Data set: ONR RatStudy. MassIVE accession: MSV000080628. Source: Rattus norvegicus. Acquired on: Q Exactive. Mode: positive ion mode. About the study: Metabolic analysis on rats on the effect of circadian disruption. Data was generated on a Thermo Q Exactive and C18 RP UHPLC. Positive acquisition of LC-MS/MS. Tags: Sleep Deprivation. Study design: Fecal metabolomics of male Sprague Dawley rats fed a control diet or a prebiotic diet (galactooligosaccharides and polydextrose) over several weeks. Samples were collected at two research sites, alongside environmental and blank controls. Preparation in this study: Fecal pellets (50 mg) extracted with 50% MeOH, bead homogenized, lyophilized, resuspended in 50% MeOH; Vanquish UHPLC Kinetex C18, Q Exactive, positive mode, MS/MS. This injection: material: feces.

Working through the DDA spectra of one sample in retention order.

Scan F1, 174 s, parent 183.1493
MZ 164.0706 INT 35, MZ 156.1384 INT 112 "C9H18NO+ loss of HCN", MZ 100.0757 INT 121 "C5H10NO+ loss of C5H9N", MZ 73.0843 INT 44, MZ 72.0811 INT 999 "C4H10N+ loss of C6H9NO"
MZ 57.0704 INT 106 "C4H9+ loss of C6H10N2O"
Annotation: Composition C10H19N2O+; not identified further. (p = 1.00)

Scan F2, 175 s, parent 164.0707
MZ 164.0706 INT 313 "precursor", MZ 147.0805 INT 133, MZ 139.9823 INT 202, MZ 137.0961 INT 280, MZ 137.0800 INT 82
MZ 136.0758 INT 999 "C8H10NO+ loss of CO", MZ 119.0856 INT 333, MZ 116.9662 INT 70, MZ 109.1014 INT 76, MZ 105.0337 INT 93 "C7H5O+ loss of C2H5NO"
MZ 100.0244 INT 70, MZ 95.0493 INT 72 "C6H7O+ loss of C3H3NO", MZ 93.0700 INT 68 "C7H9+ loss of C2HNO2", MZ 91.0542 INT 112 "C7H7+ loss of C2H3NO2"
Annotation: Composition C9H10NO2+; not identified further. (p = 1.00).
Ranked candidates for C9H11NO3 [M+H-H2O]+: Tyrosine, NC(Cc1ccc(O)cc1)C(=O)O (0.15) | other (0.85)

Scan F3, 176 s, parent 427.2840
MZ 427.2840 INT 878 "precursor", MZ 410.2780 INT 350, MZ 409.2743 INT 999 "C27H37O3+ loss of H2O", MZ 363.2679 INT 358 "C26H35O+ loss of CH2O2 + H2O", MZ 317.2110 INT 292 "C20H29O3+ loss of C7H10O"
MZ 251.1793 INT 351 "C19H23+ loss of C8H16O4", MZ 209.1328 INT 240 "C16H17+", MZ 159.1171 INT 298 "C12H15+", MZ 157.1013 INT 365 "C12H13+", MZ 145.1012 INT 315 "C11H13+"
MZ 113.0962 INT 641 "C7H13O+", MZ 101.0598 INT 240 "C5H9O2+", MZ 95.0856 INT 357 "C7H11+", MZ 81.0702 INT 288 "C6H9+"
Annotation: Level 4: C27H39O4+.

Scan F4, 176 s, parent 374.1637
MZ 374.1630 INT 127 "precursor", MZ 357.1368 INT 108 "C17H25O6S+ loss of NH3", MZ 340.1298 INT 210, MZ 339.1265 INT 999 "C17H23O5S+ loss of H2O + NH3", MZ 322.1184 INT 63
MZ 321.1155 INT 302 "C17H21O4S+ loss of 2 H2O + NH3", MZ 293.1201 INT 52 "C16H21O3S+ loss of CH7NO3", MZ 277.1438 INT 67 "C16H21O4+ loss of CH7NO2S", MZ 260.1366 INT 120, MZ 259.1328 INT 470 "C16H19O3+ loss of CH9NO3S"
MZ 242.1260 INT 76, MZ 241.1225 INT 349 "C16H17O2+ loss of CH11NO4S", MZ 213.1275 INT 84 "C15H17O+ loss of C2H11NO5S", MZ 199.1115 INT 44 "C14H15O+ loss of C3H13NO5S"
Annotation: Likely formula C17H24O6S ([M+NH4]+, ion C17H28NO6S+). (p = 0.97)

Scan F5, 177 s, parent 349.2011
MZ 349.2006 INT 999 "precursor", MZ 332.1937 INT 231, MZ 331.1907 INT 958 "C20H27O4+ loss of H2O", MZ 303.1950 INT 479 "C19H27O3+ loss of CH2O2", MZ 285.1848 INT 375 "C19H25O2+ loss of CH2O2 + H2O"
MZ 267.1748 INT 263 "C19H23O+ loss of CH6O4", MZ 243.1744 INT 440 "C17H23O+ loss of C3H6O4", MZ 225.1643 INT 228 "C17H21+ loss of C3H8O5", MZ 161.0961 INT 277 "C11H13O+ loss of C9H16O4", MZ 121.1012 INT 228 "C9H13+"
MZ 121.0649 INT 300 "C8H9O+", MZ 107.0856 INT 262 "C8H11+", MZ 95.0856 INT 248 "C7H11+", MZ 81.0701 INT 268 "C6H9+"
Annotation: Composition C20H29O5+; not identified further. (p = 1.00)

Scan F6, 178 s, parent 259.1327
MZ 259.1329 INT 487 "precursor", MZ 244.1095 INT 99, MZ 242.2117 INT 86, MZ 224.2013 INT 75, MZ 200.1154 INT 35
MZ 199.1119 INT 200 "C14H15O+ loss of C2H4O2", MZ 187.1075 INT 158, MZ 186.1041 INT 999 "C13H14O+•"
Annotation: Composition C16H19O3+; not identified further. (p = 0.99)

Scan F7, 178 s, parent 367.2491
MZ 349.2371 INT 385 "C21H33O4+ loss of H2O", MZ 349.2006 INT 312, MZ 331.2265 INT 999 "C21H31O3+ loss of 2 H2O", MZ 313.2154 INT 566 "C21H29O2+ loss of 3 H2O", MZ 303.1951 INT 976 "C19H27O3+ loss of C2H8O2"
MZ 295.2048 INT 283 "C21H27O+ loss of H8O4", MZ 285.1845 INT 381 "C19H25O2+ loss of C2H10O3", MZ 267.1743 INT 278 "C19H23O+ loss of C2H12O4", MZ 171.1171 INT 286 "C13H15+ loss of C8H20O5", MZ 147.1169 INT 455 "C11H15+"
MZ 145.1013 INT 369 "C11H13+", MZ 133.1012 INT 358 "C10H13+", MZ 107.0857 INT 337 "C8H11+", MZ 95.0856 INT 339 "C7H11+"
Annotation: Likely formula C21H34O5 ([M+H]+, ion C21H35O5+). Likely class: Steroids and steroid derivatives. (p = 0.92).
Ranked candidates for C21H34O5 [M+H]+: Cortolone, CC12CCC(O)CC1CCC1C2C(=O)CC2(C)C1CCC2(O)C(O)CO (0.36) | CC12CC(=O)C3C(CCC4C(O)C(O)CCC43C)C1CCC2C(O)CO (in silico) (0.03) | other (0.61)

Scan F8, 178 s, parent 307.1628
MZ 307.1605 INT 241, MZ 290.1383 INT 292 "C16H20NO4+ loss of NH3", MZ 289.1543 INT 999 "C16H21N2O3+ loss of H2O", MZ 272.1281 INT 539 "C16H18NO3+ loss of H2O + NH3", MZ 244.1336 INT 209 "C15H18NO2+ loss of CH5NO2"
MZ 181.1057 INT 224, MZ 164.0709 INT 328 "C9H10NO2+ loss of C7H13NO2", MZ 150.0552 INT 829 "C8H8NO2+ loss of C8H15NO2", MZ 140.1071 INT 288 "C8H14NO+ loss of C8H9NO3", MZ 138.0914 INT 776 "C8H12NO+ loss of C8H11NO3"
MZ 122.0601 INT 472 "C7H8NO+ loss of C9H15NO3", MZ 108.0446 INT 169 "C6H6NO+ loss of C10H17NO3", MZ 97.0649 INT 225 "C6H9O+", MZ 96.0808 INT 212 "C6H10N+"
Annotation: Composition C16H23N2O4+; not identified further. (p = 0.92)
